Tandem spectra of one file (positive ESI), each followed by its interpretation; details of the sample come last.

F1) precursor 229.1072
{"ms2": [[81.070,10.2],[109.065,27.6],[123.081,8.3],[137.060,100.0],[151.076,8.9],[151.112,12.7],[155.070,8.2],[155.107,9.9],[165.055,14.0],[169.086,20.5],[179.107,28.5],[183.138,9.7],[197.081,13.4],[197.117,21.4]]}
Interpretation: Ion C11H17O5+, likely [M+H]+ of C11H16O5; structure open. tR 15.7 min.
Peaks: m/z 197.081 C10H13O4+; m/z 169.086 C9H13O3+; m/z 165.055 C9H9O3+; m/z 155.107 C9H15O2+; m/z 155.070 C8H11O3+; m/z 151.112 C10H15O+; m/z 151.076 C9H11O2+; m/z 137.060 C8H9O2+; m/z 123.081 C8H11O+; m/z 109.065 C7H9O+; m/z 81.070 C6H9+

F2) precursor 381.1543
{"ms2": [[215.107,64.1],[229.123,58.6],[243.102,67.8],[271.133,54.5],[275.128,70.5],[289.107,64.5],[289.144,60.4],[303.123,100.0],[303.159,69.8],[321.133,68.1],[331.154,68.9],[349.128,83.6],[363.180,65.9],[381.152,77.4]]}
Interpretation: No annotation. tR 15.7 min.

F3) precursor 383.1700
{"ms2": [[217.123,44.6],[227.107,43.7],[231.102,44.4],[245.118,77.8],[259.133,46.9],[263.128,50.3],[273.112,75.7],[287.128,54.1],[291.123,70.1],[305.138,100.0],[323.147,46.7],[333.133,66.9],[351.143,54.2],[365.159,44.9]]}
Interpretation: Ion C19H27O8+, likely [M+H]+ of C19H26O8; structure open. tR 15.8 min.
Peaks: m/z 365.159 C19H25O7+; m/z 333.133 C18H21O6+; m/z 305.138 C17H21O5+; m/z 291.123 C16H19O5+; m/z 287.128 C17H19O4+; m/z 273.112 C16H17O4+; m/z 263.128 C15H19O4+; m/z 259.133 C16H19O3+; m/z 245.118 C15H17O3+; m/z 231.102 C14H15O3+; m/z 217.123 C14H17O2+

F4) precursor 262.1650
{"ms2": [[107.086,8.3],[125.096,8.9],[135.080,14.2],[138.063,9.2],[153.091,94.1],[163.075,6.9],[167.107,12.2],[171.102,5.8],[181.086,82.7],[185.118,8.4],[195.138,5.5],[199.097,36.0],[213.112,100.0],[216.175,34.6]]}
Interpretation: Ion C12H24NO5+, likely [M+NH4]+ of C12H20O5; structure open. tR 15.7 min.
Peaks: m/z 213.112 C11H17O4+; m/z 199.097 C10H15O4+; m/z 185.118 C10H17O3+; m/z 181.086 C10H13O3+; m/z 171.102 C9H15O3+; m/z 167.107 C10H15O2+; m/z 163.075 C10H11O2+; m/z 153.091 C9H13O2+; m/z 135.080 C9H11O+; m/z 125.096 C8H13O+; m/z 107.086 C8H11+
Structure candidates for C12H20O5 [M+NH4]+, most likely first: dimethyl 4-oxodecanedioate, COC(=O)CCCCCC(=O)CCC(=O)OC, p=0.42; dimethyl 5-oxodecanedioate, COC(=O)CCCCC(=O)CCCC(=O)OC, p=0.04; other, p=0.54

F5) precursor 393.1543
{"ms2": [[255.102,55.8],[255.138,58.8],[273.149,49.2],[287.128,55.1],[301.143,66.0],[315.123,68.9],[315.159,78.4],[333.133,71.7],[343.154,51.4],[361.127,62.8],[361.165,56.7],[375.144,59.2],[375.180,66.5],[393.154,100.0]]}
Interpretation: Ion C20H25O8+, likely [M+H]+ of C20H24O8; structure open. tR 15.7 min.
Peaks: m/z 393.154 precursor; m/z 375.144 C20H23O7+; m/z 333.133 C18H21O6+; m/z 315.159 C19H23O4+; m/z 315.123 C18H19O5+; m/z 301.143 C18H21O4+; m/z 287.128 C17H19O4+; m/z 273.149 C17H21O3+; m/z 255.138 C17H19O2+; m/z 255.102 C16H15O3+

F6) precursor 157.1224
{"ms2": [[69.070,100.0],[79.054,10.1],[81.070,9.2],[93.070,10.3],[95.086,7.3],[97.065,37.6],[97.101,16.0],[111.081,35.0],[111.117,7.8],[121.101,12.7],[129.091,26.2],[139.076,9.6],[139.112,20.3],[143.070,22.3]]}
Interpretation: Ion C9H17O2+, likely [M+H]+ of C9H16O2; structure open. tR 15.8 min.
Peaks: m/z 139.112 C9H15O+; m/z 129.091 C7H13O2+; m/z 121.101 C9H13+; m/z 111.117 C8H15+; m/z 111.081 C7H11O+; m/z 97.101 C7H13+; m/z 97.065 C6H9O+; m/z 95.086 C7H11+; m/z 93.070 C7H9+; m/z 81.070 C6H9+; m/z 79.054 C6H7+; m/z 69.070 C5H9+

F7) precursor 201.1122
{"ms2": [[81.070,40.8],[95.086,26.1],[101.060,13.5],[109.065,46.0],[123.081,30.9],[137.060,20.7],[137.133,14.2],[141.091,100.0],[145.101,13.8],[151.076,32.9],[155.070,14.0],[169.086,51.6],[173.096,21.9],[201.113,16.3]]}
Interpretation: Ion formula C10H17O4+; adduct and structure open. tR 15.8 min.
Peaks: m/z 201.113 precursor; m/z 169.086 C9H13O3+; m/z 155.070 C8H11O3+; m/z 151.076 C9H11O2+; m/z 141.091 C8H13O2+; m/z 137.060 C8H9O2+; m/z 123.081 C8H11O+; m/z 109.065 C7H9O+; m/z 101.060 C5H9O2+; m/z 95.086 C7H11+; m/z 81.070 C6H9+

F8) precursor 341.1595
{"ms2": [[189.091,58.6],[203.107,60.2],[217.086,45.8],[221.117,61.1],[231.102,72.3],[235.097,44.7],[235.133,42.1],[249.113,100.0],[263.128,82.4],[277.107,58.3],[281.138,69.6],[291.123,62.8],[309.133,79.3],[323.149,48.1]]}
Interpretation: Ion C17H25O7+, likely [M+H]+ of C17H24O7; structure open. tR 15.8 min.
Peaks: m/z 323.149 C17H23O6+; m/z 291.123 C16H19O5+; m/z 281.138 C15H21O5+; m/z 277.107 C15H17O5+; m/z 263.128 C15H19O4+; m/z 249.113 C14H17O4+; m/z 235.133 C14H19O3+; m/z 235.097 C13H15O4+; m/z 231.102 C14H15O3+; m/z 221.117 C13H17O3+; m/z 203.107 C13H15O2+; m/z 189.091 C12H13O2+

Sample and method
Source given for the study: environmental samples
Extract: PPL solid-phase extraction
Method: laboratory 24
Material: algae extract 45% in marine DOM
Project: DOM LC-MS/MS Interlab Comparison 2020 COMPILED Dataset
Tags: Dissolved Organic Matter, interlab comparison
